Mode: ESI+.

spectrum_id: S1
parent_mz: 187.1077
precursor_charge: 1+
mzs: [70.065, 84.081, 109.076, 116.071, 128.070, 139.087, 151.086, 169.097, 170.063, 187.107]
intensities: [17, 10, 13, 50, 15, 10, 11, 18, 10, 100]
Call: Ion C8H15N2O3+, likely [M+H]+ of C8H14N2O3; structure open. Likely class: Carboxylic acids and derivatives. Observed at 0.3 min.
Structure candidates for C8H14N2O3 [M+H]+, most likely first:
  Alanyl-proline, CC(N)C(=O)N1CCCC1C(=O)O, p=24%
  1-[2-(methylamino)acetyl]pyrrolidine-2-carboxylic acid, CNCC(=O)N1CCCC1C(=O)O, p=7%
  other, p=69%
Peak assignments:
  70.065 C4H8N+ (loss of C4H7NO3)
  84.081 C5H10N+ (loss of C3H5NO3)
  109.076 C6H9N2+ (loss of C2H6O3)
  116.071 C5H10NO2+ (loss of C3H5NO)
  128.070 C6H10NO2+ (loss of C2H5NO)
  139.087 C7H11N2O+ (loss of CH4O2)
  151.086 C8H11N2O+ (loss of 2 H2O)
  169.097 C8H13N2O2+ (loss of H2O)
  187.107 C8H15N2O3+ precursor

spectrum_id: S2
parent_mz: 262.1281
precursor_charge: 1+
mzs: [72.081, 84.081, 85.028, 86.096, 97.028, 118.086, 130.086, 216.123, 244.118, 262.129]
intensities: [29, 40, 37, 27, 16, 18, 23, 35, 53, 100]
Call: Level 3: CAR 4:1;O2 | C11H19NO6 | [M+H]+. Observed at 0.3 min.
Peak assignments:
  72.081 C4H10N+ (loss of C7H10O6)
  84.081 C5H10N+ (loss of C6H10O6)
  85.028 C4H5O2+ (loss of C7H15NO4)
  86.096 C5H12N+ (loss of C6H8O6)
  97.028 C5H5O2+ (loss of C6H15NO4)
  118.086 C5H12NO2+ (loss of C6H8O4)
  130.086 C6H12NO2+ (loss of C5H8O4)
  216.123 C10H18NO4+ (loss of CH2O2)
  244.118 C11H18NO5+ (loss of H2O)
  262.129 C11H20NO6+ precursor

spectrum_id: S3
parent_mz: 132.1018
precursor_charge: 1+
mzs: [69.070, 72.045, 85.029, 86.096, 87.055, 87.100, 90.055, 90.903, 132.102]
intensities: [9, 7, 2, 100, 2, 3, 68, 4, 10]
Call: Composition C6H14NO2+; not identified further. Likely class: Carboxylic acids and derivatives. Observed at 0.4 min.
Peak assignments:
  69.070 C5H9+ (loss of CH5NO2)
  72.045 C3H6NO+ (loss of C3H8O)
  86.096 C5H12N+ (loss of CH2O2)
  90.055 C3H8NO2+ (loss of C3H6)
  132.102 C6H14NO2+ precursor

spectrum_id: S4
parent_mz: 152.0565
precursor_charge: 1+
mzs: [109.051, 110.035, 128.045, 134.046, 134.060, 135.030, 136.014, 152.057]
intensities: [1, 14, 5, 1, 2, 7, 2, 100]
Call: [M+H]+ of guanine (C5H5N5O); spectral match. Nc1nc(=O)c2[nH]cnc2[nH]1. Compound class: Organoheterocyclic compounds / Imidazopyrimidines. Observed at 0.4 min.
Peak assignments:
  109.051 C4H5N4+ (loss of HNCO)
  110.035 C4H4N3O+ (loss of CH2N2)
  134.046 C5H4N5+ (loss of H2O)
  135.030 C5H3N4O+ (loss of NH3)
  152.057 C5H6N5O+ precursor

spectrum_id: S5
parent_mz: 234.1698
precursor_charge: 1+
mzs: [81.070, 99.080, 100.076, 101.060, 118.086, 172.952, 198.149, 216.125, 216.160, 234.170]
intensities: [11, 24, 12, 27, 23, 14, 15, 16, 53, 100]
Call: Ion C11H24NO4+, likely [M+H]+ of C11H23NO4; structure open. Observed at 0.4 min.
Peak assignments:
  81.070 C6H9+ (loss of C5H15NO4)
  99.080 C6H11O+ (loss of C5H13NO3)
  100.076 C5H10NO+ (loss of C6H14O3)
  101.060 C5H9O2+ (loss of C6H15NO2)
  118.086 C5H12NO2+ (loss of C6H12O2)
  198.149 C11H20NO2+ (loss of 2 H2O)
  216.160 C11H22NO3+ (loss of H2O)
  234.170 C11H24NO4+ precursor

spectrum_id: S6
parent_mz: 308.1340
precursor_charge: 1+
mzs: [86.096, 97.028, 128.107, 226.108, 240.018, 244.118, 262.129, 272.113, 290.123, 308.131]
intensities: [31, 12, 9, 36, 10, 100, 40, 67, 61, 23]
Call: Ion C12H22NO8+, likely [M+H]+ of C12H21NO8; structure open. Likely class: Carboxylic acids and derivatives. Observed at 0.4 min.
Structure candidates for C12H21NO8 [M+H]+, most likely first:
  CC(C)CC(NC(=O)C1OC(O)C(O)C(O)C1O)C(=O)O (in silico), p=10%
  other, p=90%
Peak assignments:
  86.096 C5H12N+
  97.028 C5H5O2+
  128.107 C7H14NO+ (loss of C5H8O7)
  226.108 C11H16NO4+ (loss of CH6O4)
  244.118 C11H18NO5+ (loss of CH2O2 + H2O)
  262.129 C11H20NO6+ (loss of CH2O2)
  272.113 C12H18NO6+ (loss of 2 H2O)
  290.123 C12H20NO7+ (loss of H2O)
  308.131 C12H22NO8+ precursor

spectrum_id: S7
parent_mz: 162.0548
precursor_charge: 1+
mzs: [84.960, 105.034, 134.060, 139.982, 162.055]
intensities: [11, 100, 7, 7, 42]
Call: Composition C9H8NO2+; not identified further. Observed at 1.6 min.
Peak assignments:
  105.034 C7H5O+ (loss of C2H3NO)
  134.060 C8H8NO+ (loss of CO)
  162.055 C9H8NO2+ precursor

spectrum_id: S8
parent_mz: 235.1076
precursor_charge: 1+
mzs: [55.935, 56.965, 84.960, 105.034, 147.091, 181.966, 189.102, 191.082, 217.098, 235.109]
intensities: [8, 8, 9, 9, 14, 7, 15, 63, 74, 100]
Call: Ion C12H15N2O3+, likely [M+H]+ of C12H14N2O3; structure open. Observed at 2.9 min.
Structure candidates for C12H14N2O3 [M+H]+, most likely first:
  4-(2-hydroxyethyl)-6,7-dimethyl-1H-quinoxaline-2,3-dione, Cc1cc2[nH]c(=O)c(=O)n(CCO)c2cc1C, p=23%
  other, p=77%
Peak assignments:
  105.034 C7H5O+ (loss of C5H10N2O2)
  147.091 C9H11N2+ (loss of C3H4O3)
  189.102 C11H13N2O+ (loss of CH2O2)
  191.082 C10H11N2O2+ (loss of C2H4O)
  217.098 C12H13N2O2+ (loss of H2O)
  235.109 C12H15N2O3+ precursor

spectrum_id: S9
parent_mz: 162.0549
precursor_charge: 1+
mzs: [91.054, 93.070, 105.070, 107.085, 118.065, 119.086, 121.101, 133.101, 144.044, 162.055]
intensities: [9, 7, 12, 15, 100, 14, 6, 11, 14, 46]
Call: Ion C9H8NO2+, likely [M+H]+ of C9H7NO2; structure open. Observed at 2.9 min.
Structure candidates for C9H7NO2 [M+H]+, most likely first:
  Indole-3-carboxylic acid, O=C(O)c1c[nH]c2ccccc12, p=15%
  other, p=85%
Peak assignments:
  91.054 C7H7+ (loss of C2HNO2)
  118.065 C8H8N+ (loss of CO2)
  144.044 C9H6NO+ (loss of H2O)
  162.055 C9H8NO2+ precursor

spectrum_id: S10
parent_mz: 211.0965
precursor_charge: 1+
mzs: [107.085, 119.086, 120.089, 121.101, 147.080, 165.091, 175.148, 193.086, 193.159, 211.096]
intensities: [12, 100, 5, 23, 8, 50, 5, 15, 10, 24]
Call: Ion C11H15O4+, likely [M+H]+ of C11H14O4; structure open. Observed at 3.1 min.
Peak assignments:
  107.085 C8H11+ (loss of C3H4O4)
  119.086 C9H11+ (loss of C2H4O4)
  121.101 C9H13+ (loss of C2H2O4)
  147.080 C10H11O+ (loss of CH2O2 + H2O)
  165.091 C10H13O2+ (loss of CH2O2)
  193.086 C11H13O3+ (loss of H2O)
  211.096 C11H15O4+ precursor

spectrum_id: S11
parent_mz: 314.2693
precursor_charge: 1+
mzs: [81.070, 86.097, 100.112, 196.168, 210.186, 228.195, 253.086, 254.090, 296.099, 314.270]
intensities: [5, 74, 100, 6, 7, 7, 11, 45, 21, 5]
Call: Composition C18H36NO3+; not identified further. Observed at 4.4 min.
Peak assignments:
  81.070 C6H9+
  86.097 C5H12N+
  100.112 C6H14N+
  210.186 C13H24NO+ (loss of C5H12O2)
  228.195 C13H26NO2+ (loss of C5H10O)
  314.270 C18H36NO3+ precursor

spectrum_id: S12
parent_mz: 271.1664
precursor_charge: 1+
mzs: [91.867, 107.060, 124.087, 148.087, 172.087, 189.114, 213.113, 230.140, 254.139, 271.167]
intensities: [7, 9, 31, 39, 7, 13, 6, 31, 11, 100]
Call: Ion formula probably C14H19N6+. Observed at 11.9 min.
Peak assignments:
  107.060 C6H7N2+ (loss of C8H12N4)
  124.087 C6H10N3+ (loss of C8H9N3)
  148.087 C8H10N3+ (loss of C6H9N3)
  172.087 C10H10N3+ (loss of C4H9N3)
  189.114 C10H13N4+ (loss of C4H6N2)
  213.113 C12H13N4+ (loss of C2H6N2)
  230.140 C12H16N5+ (loss of C2H3N)
  271.167 C14H19N6+ precursor

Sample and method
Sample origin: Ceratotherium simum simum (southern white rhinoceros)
Instrument: Q Exactive
Preparation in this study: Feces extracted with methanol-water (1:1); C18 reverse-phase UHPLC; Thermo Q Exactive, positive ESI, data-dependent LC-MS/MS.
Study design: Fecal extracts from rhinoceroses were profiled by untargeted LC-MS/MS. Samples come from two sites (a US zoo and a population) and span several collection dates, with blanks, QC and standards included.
This injection: method: C18 reverse phase, positive ESI, Q Exactive; health: healthy; sex: female; setting: zoo; material: feces; extract: methanol-water (1:1); latitude and longitude as deposited: 32.88 N, 117.23 W
Project: SD Zoo - Rhino fecal samples 2019
MassIVE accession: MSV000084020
